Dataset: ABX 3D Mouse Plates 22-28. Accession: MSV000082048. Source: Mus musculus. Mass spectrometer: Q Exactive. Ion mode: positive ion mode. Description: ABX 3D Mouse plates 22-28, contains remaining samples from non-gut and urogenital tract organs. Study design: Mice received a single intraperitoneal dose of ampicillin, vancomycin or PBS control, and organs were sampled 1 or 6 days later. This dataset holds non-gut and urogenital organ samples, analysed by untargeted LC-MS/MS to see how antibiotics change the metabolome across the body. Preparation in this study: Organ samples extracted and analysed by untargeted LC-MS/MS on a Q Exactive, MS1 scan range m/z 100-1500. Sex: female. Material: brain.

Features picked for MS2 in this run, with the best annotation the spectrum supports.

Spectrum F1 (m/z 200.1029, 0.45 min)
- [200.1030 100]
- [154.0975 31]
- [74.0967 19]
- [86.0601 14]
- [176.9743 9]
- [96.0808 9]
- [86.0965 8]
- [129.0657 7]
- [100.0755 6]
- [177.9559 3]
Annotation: Ion formula probably C8H14N3O3+. May be an in-source fragment.
Peak assignments: m/z 200.1030 precursor; m/z 154.0975 C7H12N3O+ loss of CH2O2; m/z 129.0657 C5H9N2O2+ loss of C3H5NO; m/z 100.0755 C5H10NO+; m/z 96.0808 C6H10N+; m/z 86.0965 C5H12N+; m/z 86.0601 C4H8NO+; m/z 74.0967 C4H12N+

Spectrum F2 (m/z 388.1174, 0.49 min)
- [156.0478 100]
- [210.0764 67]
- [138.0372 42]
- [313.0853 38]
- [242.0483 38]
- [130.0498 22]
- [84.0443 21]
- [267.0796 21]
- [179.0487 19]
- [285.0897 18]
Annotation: Ion C15H22N3O7S+, likely [M+H]+ of C15H21N3O7S; structure open.
Peak assignments: m/z 313.0853 C13H17N2O5S+ loss of C2H5NO2; m/z 285.0897 C12H17N2O4S+; m/z 267.0796 C12H15N2O3S+; m/z 242.0483 C10H12NO4S+; m/z 210.0764 C10H12NO4+; m/z 156.0478 C7H10NOS+; m/z 138.0372 C7H8NS+; m/z 130.0498 C5H8NO3+; m/z 84.0443 C4H6NO+

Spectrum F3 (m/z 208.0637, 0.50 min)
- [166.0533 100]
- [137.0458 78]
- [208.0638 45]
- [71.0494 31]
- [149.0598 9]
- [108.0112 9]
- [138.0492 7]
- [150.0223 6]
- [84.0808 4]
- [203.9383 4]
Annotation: Ion formula C7H14NO4S+; adduct and structure open. Another ion of the same compound would help confirm this.
Peak assignments: m/z 208.0638 precursor; m/z 166.0533 C5H12NO3S+ loss of C2H2O; m/z 150.0223 C4H8NO3S+ loss of C3H6O; m/z 108.0112 C2H6NO2S+; m/z 71.0494 C4H7O+

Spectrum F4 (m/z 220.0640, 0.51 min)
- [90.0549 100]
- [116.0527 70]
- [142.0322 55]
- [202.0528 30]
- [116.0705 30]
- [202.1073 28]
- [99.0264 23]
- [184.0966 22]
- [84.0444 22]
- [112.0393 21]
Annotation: Ion formula probably C8H14NO4S+.
Peak assignments: m/z 202.0528 C8H12NO3S+ loss of H2O; m/z 142.0322 C6H8NOS+ loss of C2H6O3; m/z 116.0705 C5H10NO2+; m/z 116.0527 C5H10NS+; m/z 112.0393 C5H6NO2+; m/z 99.0264 C5H7S+; m/z 90.0549 C3H8NO2+; m/z 84.0444 C4H6NO+

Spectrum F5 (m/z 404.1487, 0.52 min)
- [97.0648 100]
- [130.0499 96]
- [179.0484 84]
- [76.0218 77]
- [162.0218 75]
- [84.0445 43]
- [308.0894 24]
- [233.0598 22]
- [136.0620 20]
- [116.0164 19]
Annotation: Ion C16H26N3O7S+, likely [M+H]+ of C16H25N3O7S; structure open.
Peak assignments: m/z 233.0598 C8H13N2O4S+; m/z 162.0218 C5H8NO3S+; m/z 130.0499 C5H8NO3+; m/z 116.0164 C4H6NOS+; m/z 97.0648 C6H9O+; m/z 84.0445 C4H6NO+; m/z 76.0218 C2H6NS+

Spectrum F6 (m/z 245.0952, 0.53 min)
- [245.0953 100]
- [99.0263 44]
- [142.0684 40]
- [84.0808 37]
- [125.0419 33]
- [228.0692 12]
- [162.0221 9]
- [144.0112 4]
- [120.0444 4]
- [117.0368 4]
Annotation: Ion C10H17N2O3S+, likely [M+H]+ of C10H16N2O3S; structure open.
Peak assignments: m/z 245.0953 precursor; m/z 228.0692 C10H14NO3S+ loss of NH3; m/z 162.0221 C5H8NO3S+ loss of C5H9N; m/z 144.0112 C5H6NO2S+; m/z 142.0684 C7H12NS+; m/z 125.0419 C7H9S+; m/z 120.0444 C7H6NO+; m/z 117.0368 C5H9OS+; m/z 99.0263 C5H7S+; m/z 84.0808 C5H10N+

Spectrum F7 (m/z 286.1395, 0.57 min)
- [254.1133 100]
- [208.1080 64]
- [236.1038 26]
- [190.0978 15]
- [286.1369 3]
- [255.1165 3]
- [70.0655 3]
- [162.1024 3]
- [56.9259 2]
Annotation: Ion formula C12H20N3O5+; adduct and structure open.
Peak assignments: m/z 286.1369 precursor; m/z 254.1133 C11H16N3O4+ loss of CH4O; m/z 236.1038 C11H14N3O3+ loss of CH6O2; m/z 208.1080 C10H14N3O2+ loss of C2H6O3; m/z 190.0978 C10H12N3O+ loss of C2H8O4

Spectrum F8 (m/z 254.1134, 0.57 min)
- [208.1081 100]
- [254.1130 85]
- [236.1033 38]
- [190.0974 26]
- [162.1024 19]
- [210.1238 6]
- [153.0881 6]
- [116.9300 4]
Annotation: Ion formula C11H16N3O4+; adduct and structure open.
Peak assignments: m/z 254.1130 precursor; m/z 236.1033 C11H14N3O3+ loss of H2O; m/z 210.1238 C10H16N3O2+ loss of CO2; m/z 208.1081 C10H14N3O2+ loss of CH2O2; m/z 190.0974 C10H12N3O+ loss of CH2O2 + H2O; m/z 162.1024 C9H12N3+ loss of C2H4O4

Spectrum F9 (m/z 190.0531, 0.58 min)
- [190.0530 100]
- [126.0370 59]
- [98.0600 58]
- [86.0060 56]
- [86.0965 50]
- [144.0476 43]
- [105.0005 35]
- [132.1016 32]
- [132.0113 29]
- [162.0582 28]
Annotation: Ion formula C7H12NO3S+; adduct and structure open. Likely class: Carboxylic acids and derivatives.
Peak assignments: m/z 190.0530 precursor; m/z 162.0582 C6H12NO2S+ loss of CO; m/z 144.0476 C6H10NOS+ loss of CH2O2; m/z 132.0113 C4H6NO2S+ loss of C3H6O; m/z 126.0370 C6H8NS+ loss of CH2O2 + H2O; m/z 105.0005 C3H5O2S+ loss of C4H7NO; m/z 98.0600 C5H8NO+ loss of C2H4O2S; m/z 86.0965 C5H12N+; m/z 86.0060 C3H4NS+
Structure candidates for C7H11NO3S [M+H]+, most likely first: 2-(2-oxopropyl)-1,3-thiazolidine-4-carboxylic acid, CC(=O)CC1NC(C(=O)O)CS1 16%; 2-propanoyl-1,3-thiazolidine-4-carboxylic acid, CCC(=O)C1NC(C(=O)O)CS1 6%; none of these 78%

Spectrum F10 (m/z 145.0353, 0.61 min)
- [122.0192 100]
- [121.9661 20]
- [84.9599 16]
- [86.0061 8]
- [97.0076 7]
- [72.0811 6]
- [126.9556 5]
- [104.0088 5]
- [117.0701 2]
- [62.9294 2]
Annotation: No annotation.

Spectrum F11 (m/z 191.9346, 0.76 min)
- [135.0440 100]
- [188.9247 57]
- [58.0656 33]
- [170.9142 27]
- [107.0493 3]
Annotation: Unknown.

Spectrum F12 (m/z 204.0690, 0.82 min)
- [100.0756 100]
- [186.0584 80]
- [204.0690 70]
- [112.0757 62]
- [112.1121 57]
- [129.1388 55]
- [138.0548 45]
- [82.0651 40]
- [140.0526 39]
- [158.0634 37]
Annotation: Ion formula probably C8H14NO3S+.
Peak assignments: m/z 204.0690 precursor; m/z 186.0584 C8H12NO2S+ loss of H2O; m/z 158.0634 C7H12NOS+ loss of CH2O2; m/z 140.0526 C7H10NS+ loss of CH2O2 + H2O; m/z 138.0548 C7H8NO2+ loss of CH6OS; m/z 112.1121 C7H14N+ loss of CO3S; m/z 112.0757 C6H10NO+ loss of C2H4O2S; m/z 100.0756 C5H10NO+; m/z 82.0651 C5H8N+

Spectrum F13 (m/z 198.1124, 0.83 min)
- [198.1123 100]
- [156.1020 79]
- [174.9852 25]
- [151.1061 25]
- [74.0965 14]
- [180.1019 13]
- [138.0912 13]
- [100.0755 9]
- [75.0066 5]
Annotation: Ion formula C10H16NO3+; adduct and structure open.
Peak assignments: m/z 198.1123 precursor; m/z 180.1019 C10H14NO2+ loss of H2O; m/z 156.1020 C8H14NO2+ loss of C2H2O; m/z 138.0912 C8H12NO+ loss of C2H4O2; m/z 100.0755 C5H10NO+ loss of C5H6O2; m/z 74.0965 C4H12N+

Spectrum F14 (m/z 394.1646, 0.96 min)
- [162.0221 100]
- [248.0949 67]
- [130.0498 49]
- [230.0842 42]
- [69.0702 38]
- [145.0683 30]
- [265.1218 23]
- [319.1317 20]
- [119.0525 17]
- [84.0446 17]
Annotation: Ion C15H28N3O7S+, likely [M+H]+ of C15H27N3O7S; structure open.
Peak assignments: m/z 319.1317 C13H23N2O5S+ loss of C2H5NO2; m/z 265.1218 C10H21N2O4S+; m/z 248.0949 C10H18NO4S+; m/z 230.0842 C10H16NO3S+; m/z 162.0221 C5H8NO3S+; m/z 145.0683 C7H13OS+; m/z 130.0498 C5H8NO3+; m/z 119.0525 C5H11OS+; m/z 84.0446 C4H6NO+; m/z 69.0702 C5H9+
Structure candidates for C15H27N3O7S [M+H]+, most likely first: NC(CCC(=O)NC(CSCCCCCO)C(=O)NCC(=O)O)C(=O)O 28%; CCCC(O)CSCC(NC(=O)CCC(N)C(=O)O)C(=O)NCC(=O)O 6%; CC(C)(CCO)SCC(NC(=O)CCC(N)C(=O)O)C(=O)NCC(=O)O 4%; none of these 62%

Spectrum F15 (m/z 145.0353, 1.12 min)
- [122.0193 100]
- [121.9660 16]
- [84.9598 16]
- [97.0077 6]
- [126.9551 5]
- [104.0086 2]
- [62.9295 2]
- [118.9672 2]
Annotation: Not annotated.

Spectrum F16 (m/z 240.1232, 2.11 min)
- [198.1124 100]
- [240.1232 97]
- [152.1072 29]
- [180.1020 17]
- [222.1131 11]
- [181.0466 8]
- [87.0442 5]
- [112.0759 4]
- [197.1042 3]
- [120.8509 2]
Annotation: Ion C12H18NO4+, likely [M+H]+ of C12H17NO4; structure open.
Peak assignments: m/z 240.1232 precursor; m/z 222.1131 C12H16NO3+ loss of H2O; m/z 198.1124 C10H16NO3+ loss of C2H2O; m/z 180.1020 C10H14NO2+ loss of C2H4O2; m/z 152.1072 C9H14NO+ loss of C3H4O3; m/z 112.0759 C6H10NO+; m/z 87.0442 C4H7O2+

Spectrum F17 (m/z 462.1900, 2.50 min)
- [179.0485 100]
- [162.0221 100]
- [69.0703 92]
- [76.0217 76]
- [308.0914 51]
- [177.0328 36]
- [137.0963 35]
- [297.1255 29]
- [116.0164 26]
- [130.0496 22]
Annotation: Ion C19H32N3O8S+, likely [M+H]+ of C19H31N3O8S; structure open.
Peak assignments: m/z 308.0914 C10H18N3O6S+; m/z 162.0221 C5H8NO3S+; m/z 137.0963 C9H13O+; m/z 130.0496 C5H8NO3+; m/z 116.0164 C4H6NOS+; m/z 76.0217 C2H6NS+; m/z 69.0703 C5H9+

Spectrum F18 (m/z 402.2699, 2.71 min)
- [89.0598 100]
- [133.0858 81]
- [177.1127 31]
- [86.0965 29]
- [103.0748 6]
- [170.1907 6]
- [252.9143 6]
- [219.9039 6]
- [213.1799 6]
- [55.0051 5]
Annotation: Ion formula C17H40NO9+; adduct and structure open.
Peak assignments: m/z 177.1127 C8H17O4+; m/z 170.1907 C11H24N+; m/z 133.0858 C6H13O3+; m/z 103.0748 C5H11O2+; m/z 89.0598 C4H9O2+

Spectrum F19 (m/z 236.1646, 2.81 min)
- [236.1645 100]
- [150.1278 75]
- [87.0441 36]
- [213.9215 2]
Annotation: Ion formula C14H22NO2+; adduct and structure open.
Peak assignments: m/z 236.1645 precursor; m/z 150.1278 C10H16N+ loss of C4H6O2; m/z 87.0441 C4H7O2+

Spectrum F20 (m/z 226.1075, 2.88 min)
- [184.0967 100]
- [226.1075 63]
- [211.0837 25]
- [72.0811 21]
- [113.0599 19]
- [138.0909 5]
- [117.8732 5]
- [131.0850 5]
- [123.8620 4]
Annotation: Ion formula probably C11H16NO4+.
Peak assignments: m/z 226.1075 precursor; m/z 211.0837 C10H13NO4+•; m/z 184.0967 C9H14NO3+ loss of C2H2O; m/z 138.0909 C8H12NO+ loss of C3H4O3; m/z 131.0850 C10H11+ loss of CH5NO4; m/z 113.0599 C6H9O2+; m/z 72.0811 C4H10N+

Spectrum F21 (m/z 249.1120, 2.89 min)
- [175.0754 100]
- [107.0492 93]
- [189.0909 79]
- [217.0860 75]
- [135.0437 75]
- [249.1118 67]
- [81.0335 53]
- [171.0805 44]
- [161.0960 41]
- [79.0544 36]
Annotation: Ion formula probably C14H17O4+.
Peak assignments: m/z 217.0860 C13H13O3+ loss of CH4O; m/z 189.0909 C12H13O2+ loss of C2H4O2; m/z 175.0754 C11H11O2+ loss of C3H6O2; m/z 171.0805 C12H11O+ loss of C2H6O3; m/z 161.0960 C11H13O+ loss of C3H4O3; m/z 135.0437 C8H7O2+; m/z 107.0492 C7H7O+; m/z 81.0335 C5H5O+; m/z 79.0544 C6H7+

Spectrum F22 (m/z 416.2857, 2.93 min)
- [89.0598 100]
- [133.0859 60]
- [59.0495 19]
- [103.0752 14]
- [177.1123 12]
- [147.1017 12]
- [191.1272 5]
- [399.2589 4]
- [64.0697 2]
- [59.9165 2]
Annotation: Ion C18H42NO9+, likely [M+NH4]+ of C18H38O9; structure open. Likely class: Organooxygen compounds.
Peak assignments: m/z 191.1272 C9H19O4+; m/z 177.1123 C8H17O4+; m/z 147.1017 C7H15O3+; m/z 133.0859 C6H13O3+; m/z 103.0752 C5H11O2+; m/z 89.0598 C4H9O2+; m/z 59.0495 C3H7O+
Structure candidates for C18H38O9 [M+NH4]+, most likely first: CC(O)COC(C)COCCOCCOCCOCCOCCOCCO (in silico) 13%; COCCOCCOCCOCCOCCOCCOCCOCCCO 5%; COCCOCCOCCOCCOCCOCCOCCOCCOC 5%; CC(CO)OCC(C)OCCOCCOCCOCCOCCOCCO (in silico) 3%; none of these 74%

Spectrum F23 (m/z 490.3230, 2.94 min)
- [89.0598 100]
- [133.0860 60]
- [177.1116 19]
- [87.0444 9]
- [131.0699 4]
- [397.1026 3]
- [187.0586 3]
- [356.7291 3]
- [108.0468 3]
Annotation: Ion C21H48NO11+, likely [M+NH4]+ of C21H44O11; structure open. Likely class: Organooxygen compounds.
Peak assignments: m/z 177.1116 C8H17O4+; m/z 133.0860 C6H13O3+; m/z 89.0598 C4H9O2+; m/z 87.0444 C4H7O2+
Structure candidates for C21H44O11 [M+NH4]+, most likely first: COCCOCCOCCOCCOCCOCCOCCOCCOCCOCCO 30%; OCCOCCOCCOCCOCCCOCCOCCOCCOCCOCCO (in silico) 3%; CC(O)COCCOCCOCCOCCOCCOCCOCCOCCOCCO 3%; none of these 64%

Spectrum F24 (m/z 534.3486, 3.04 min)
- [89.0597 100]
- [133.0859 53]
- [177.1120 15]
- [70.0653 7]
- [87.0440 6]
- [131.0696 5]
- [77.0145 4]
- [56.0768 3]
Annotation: Ion C23H52NO12+, likely [M+NH4]+ of C23H48O12; structure open. Likely class: Organooxygen compounds.
Peak assignments: m/z 177.1120 C8H17O4+; m/z 133.0859 C6H13O3+; m/z 131.0696 C6H11O3+; m/z 89.0597 C4H9O2+; m/z 87.0440 C4H7O2+
Structure candidates for C23H48O12 [M+NH4]+, most likely first: CC(O)COCCOCCOCCOCCOCCOCCOCCOCCOCCOCCO 30%; COCCOCCOCCOCCOCCOCCOCCOCCOCCOCCOCCO 28%; OCCCOCCOCCOCCOCCOCCOCCOCCOCCOCCOCCO 12%; CC(CO)OCCOCCOCCOCCOCCOCCOCCOCCOCCOCCO (in silico) 3%; none of these 27%

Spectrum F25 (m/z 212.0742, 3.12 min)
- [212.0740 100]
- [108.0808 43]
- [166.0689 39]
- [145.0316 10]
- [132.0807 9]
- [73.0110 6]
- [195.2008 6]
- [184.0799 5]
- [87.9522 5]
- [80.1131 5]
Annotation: Ion formula probably C10H14NO2S+.
Peak assignments: m/z 212.0740 precursor; m/z 184.0799 C9H14NOS+ loss of CO; m/z 166.0689 C9H12NS+ loss of CH2O2; m/z 145.0316 C6H9O2S+ loss of C4H5N; m/z 132.0807 C9H10N+ loss of CH4O2S; m/z 108.0808 C7H10N+; m/z 73.0110 C3H5S+

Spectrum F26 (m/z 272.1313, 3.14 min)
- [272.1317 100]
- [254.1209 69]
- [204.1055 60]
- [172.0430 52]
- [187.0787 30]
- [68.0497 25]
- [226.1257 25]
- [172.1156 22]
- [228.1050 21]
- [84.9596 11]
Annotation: Ion formula C13H22NO3S+; adduct and structure open.
Peak assignments: m/z 272.1317 precursor; m/z 254.1209 C13H20NO2S+ loss of H2O; m/z 228.1050 C11H18NO2S+ loss of C2H4O; m/z 226.1257 C12H20NOS+ loss of CH2O2; m/z 204.1055 C9H18NO2S+ loss of C4H4O; m/z 187.0787 C9H15O2S+ loss of C4H7NO; m/z 172.1156 C9H18NS+; m/z 172.0430 C7H10NO2S+; m/z 68.0497 C4H6N+

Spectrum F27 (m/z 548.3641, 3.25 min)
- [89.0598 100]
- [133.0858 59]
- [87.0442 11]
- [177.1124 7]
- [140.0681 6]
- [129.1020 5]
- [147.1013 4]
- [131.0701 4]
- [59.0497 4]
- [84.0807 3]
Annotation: Ion C24H54NO12+, likely [M+NH4]+ of C24H50O12; structure open.
Peak assignments: m/z 177.1124 C8H17O4+; m/z 133.0858 C6H13O3+; m/z 89.0598 C4H9O2+; m/z 87.0442 C4H7O2+
Structure candidates for C24H50O12 [M+NH4]+, most likely first: CCOCCOCCOCCOCCOCCOCCOCCOCCOCCOCCOCCO (in silico) 13%; none of these 87%

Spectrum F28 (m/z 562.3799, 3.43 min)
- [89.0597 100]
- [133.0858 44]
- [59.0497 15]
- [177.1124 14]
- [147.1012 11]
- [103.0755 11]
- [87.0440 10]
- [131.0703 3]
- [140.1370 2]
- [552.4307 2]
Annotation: Ion C25H56NO12+, likely [M+NH4]+ of C25H52O12; structure open.
Peak assignments: m/z 177.1124 C8H17O4+; m/z 147.1012 C7H15O3+; m/z 133.0858 C6H13O3+; m/z 103.0755 C5H11O2+; m/z 89.0597 C4H9O2+; m/z 87.0440 C4H7O2+; m/z 59.0497 C3H7O+
Structure candidates for C25H52O12 [M+NH4]+, most likely first: CC(C)OCCOCCOCCOCCOCCOCCOCCOCCOCCOCCOCCO 6%; CCOCCOCCOCCOCCOCCOCCOCCOCCOCCOCCOCCOC 5%; CC(COCCOCCOCCOCCOCCO)OCC(C)OCC(C)OCCOCCOCCO (in silico) 4%; none of these 85%

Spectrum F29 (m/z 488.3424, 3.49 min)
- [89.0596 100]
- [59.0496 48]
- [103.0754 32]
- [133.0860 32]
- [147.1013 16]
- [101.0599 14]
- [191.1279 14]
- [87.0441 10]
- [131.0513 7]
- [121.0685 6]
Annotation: Ion C22H50NO10+, likely [M+NH4]+ of C22H46O10; structure open.
Peak assignments: m/z 191.1279 C9H19O4+; m/z 147.1013 C7H15O3+; m/z 133.0860 C6H13O3+; m/z 103.0754 C5H11O2+; m/z 101.0599 C5H9O2+; m/z 89.0596 C4H9O2+; m/z 87.0441 C4H7O2+; m/z 59.0496 C3H7O+
Structure candidates for C22H46O10 [M+NH4]+, most likely first: CCCOCCOCCOCCOCCOCCOCCOCCOCCOCCOC 28%; COCCOCCOCCOCCOCCOCCOCCOCCOCCOC(C)C 11%; none of these 61%

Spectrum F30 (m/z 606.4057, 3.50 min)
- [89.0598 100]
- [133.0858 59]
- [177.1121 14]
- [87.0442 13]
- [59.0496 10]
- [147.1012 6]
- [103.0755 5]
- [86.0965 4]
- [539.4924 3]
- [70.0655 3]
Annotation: Ion C27H60NO13+, likely [M+NH4]+ of C27H56O13; structure open. Likely class: Organooxygen compounds.
Peak assignments: m/z 177.1121 C8H17O4+; m/z 147.1012 C7H15O3+; m/z 133.0858 C6H13O3+; m/z 103.0755 C5H11O2+; m/z 89.0598 C4H9O2+; m/z 87.0442 C4H7O2+; m/z 59.0496 C3H7O+

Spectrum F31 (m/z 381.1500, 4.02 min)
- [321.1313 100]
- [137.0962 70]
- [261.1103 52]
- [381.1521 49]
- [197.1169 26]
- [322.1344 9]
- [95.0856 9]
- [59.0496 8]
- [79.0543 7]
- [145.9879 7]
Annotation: Ion C17H26NaO8+, likely [M+Na]+ of C17H26O8; structure open.
Peak assignments: m/z 381.1521 precursor; m/z 321.1313 C15H22NaO6+ loss of C2H4O2; m/z 261.1103 C13H18NaO4+; m/z 197.1169 C11H17O3+; m/z 137.0962 C9H13O+; m/z 95.0856 C7H11+; m/z 79.0543 C6H7+; m/z 59.0496 C3H7O+
Structure candidates for C17H26O8 [M+Na]+, most likely first: CCC(=O)C(OC(C)=O)C1OC(C)C(C)C(OC(C)=O)C1OC(C)=O 7%; CCC1CC(COC(C)=O)C(OC(C)=O)C(OC(C)=O)C1OC(C)=O 6%; none of these 87%

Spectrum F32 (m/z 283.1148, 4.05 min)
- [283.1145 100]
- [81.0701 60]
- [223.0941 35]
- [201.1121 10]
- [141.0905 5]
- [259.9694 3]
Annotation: Ion C12H20NaO6+, likely [M+Na]+ of C12H20O6; structure open. Likely class: Carboxylic acids and derivatives.
Peak assignments: m/z 283.1145 precursor; m/z 223.0941 C10H16NaO4+ loss of C2H4O2; m/z 201.1121 C10H17O4+ loss of C2H3NaO2; m/z 141.0905 C8H13O2+; m/z 81.0701 C6H9+
Structure candidates for C12H20O6 [M+Na]+, most likely first: 2,2-bis(acetyloxymethyl)butyl acetate, CCC(COC(C)=O)(COC(C)=O)COC(C)=O 12%; 4,6-diacetyloxyhexyl acetate, CC(=O)OCCCC(CCOC(C)=O)OC(C)=O 11%; 4,5-diacetyloxyhexyl acetate, CC(=O)OCCCC(OC(C)=O)C(C)OC(C)=O 3%; none of these 74%

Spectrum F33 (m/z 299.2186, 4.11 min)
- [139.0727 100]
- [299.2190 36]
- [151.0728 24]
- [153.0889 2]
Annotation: Ion C13H27N6O2+, likely [M+H]+ of C13H26N6O2; structure open. Likely class: Triazines.
Structure candidates for C13H26N6O2 [M+H]+, most likely first: 2-N,4-N-bis(butoxymethyl)-1,3,5-triazine-2,4,6-triamine, CCCCOCNc1nc(N)nc(NCOCCCC)n1 42%; 2-N,2-N-bis(butoxymethyl)-1,3,5-triazine-2,4,6-triamine, CCCCOCN(COCCCC)c1nc(N)nc(N)n1 22%; none of these 36%

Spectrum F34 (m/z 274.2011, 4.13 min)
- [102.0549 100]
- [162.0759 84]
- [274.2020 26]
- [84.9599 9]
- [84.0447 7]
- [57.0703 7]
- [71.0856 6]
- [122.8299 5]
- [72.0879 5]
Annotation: Ion formula C14H28NO4+; adduct and structure open.
Peak assignments: m/z 274.2020 precursor; m/z 162.0759 C6H12NO4+; m/z 102.0549 C4H8NO2+; m/z 84.0447 C4H6NO+; m/z 71.0856 C5H11+; m/z 57.0703 C4H9+

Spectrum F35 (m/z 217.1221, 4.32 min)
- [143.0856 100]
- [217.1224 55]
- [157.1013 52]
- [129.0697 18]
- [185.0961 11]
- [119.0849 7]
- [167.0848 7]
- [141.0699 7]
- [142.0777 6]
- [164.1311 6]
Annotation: Ion formula C14H17O2+; adduct and structure open.
Peak assignments: m/z 217.1224 precursor; m/z 185.0961 C13H13O+ loss of CH4O; m/z 167.0848 C13H11+ loss of CH6O2; m/z 157.1013 C12H13+ loss of C2H4O2; m/z 143.0856 C11H11+ loss of C3H6O2; m/z 141.0699 C11H9+ loss of C3H8O2; m/z 129.0697 C10H9+ loss of C4H8O2; m/z 119.0849 C9H11+ loss of C5H6O2

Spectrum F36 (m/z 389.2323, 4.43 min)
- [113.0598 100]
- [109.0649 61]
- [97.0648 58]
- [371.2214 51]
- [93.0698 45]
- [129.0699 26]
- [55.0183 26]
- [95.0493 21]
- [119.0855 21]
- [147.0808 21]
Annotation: Ion formula C23H33O5+; adduct and structure open.
Peak assignments: m/z 371.2214 C23H31O4+ loss of H2O; m/z 147.0808 C10H11O+; m/z 129.0699 C10H9+; m/z 119.0855 C9H11+; m/z 113.0598 C6H9O2+; m/z 109.0649 C7H9O+; m/z 97.0648 C6H9O+; m/z 95.0493 C6H7O+; m/z 93.0698 C7H9+; m/z 55.0183 C3H3O+

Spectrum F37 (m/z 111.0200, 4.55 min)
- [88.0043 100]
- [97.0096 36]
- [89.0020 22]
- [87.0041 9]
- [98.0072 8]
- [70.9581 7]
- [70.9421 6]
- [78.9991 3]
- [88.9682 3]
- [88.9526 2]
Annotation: Unassigned.

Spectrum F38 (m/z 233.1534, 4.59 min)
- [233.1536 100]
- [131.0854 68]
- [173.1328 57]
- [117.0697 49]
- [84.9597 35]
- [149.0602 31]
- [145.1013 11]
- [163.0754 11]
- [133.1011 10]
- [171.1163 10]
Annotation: Ion formula C15H21O2+; adduct and structure open.
Peak assignments: m/z 233.1536 precursor; m/z 173.1328 C13H17+ loss of C2H4O2; m/z 171.1163 C13H15+ loss of C2H6O2; m/z 163.0754 C10H11O2+ loss of C5H10; m/z 149.0602 C9H9O2+ loss of C6H12; m/z 145.1013 C11H13+ loss of C4H8O2; m/z 133.1011 C10H13+; m/z 131.0854 C10H11+; m/z 117.0697 C9H9+
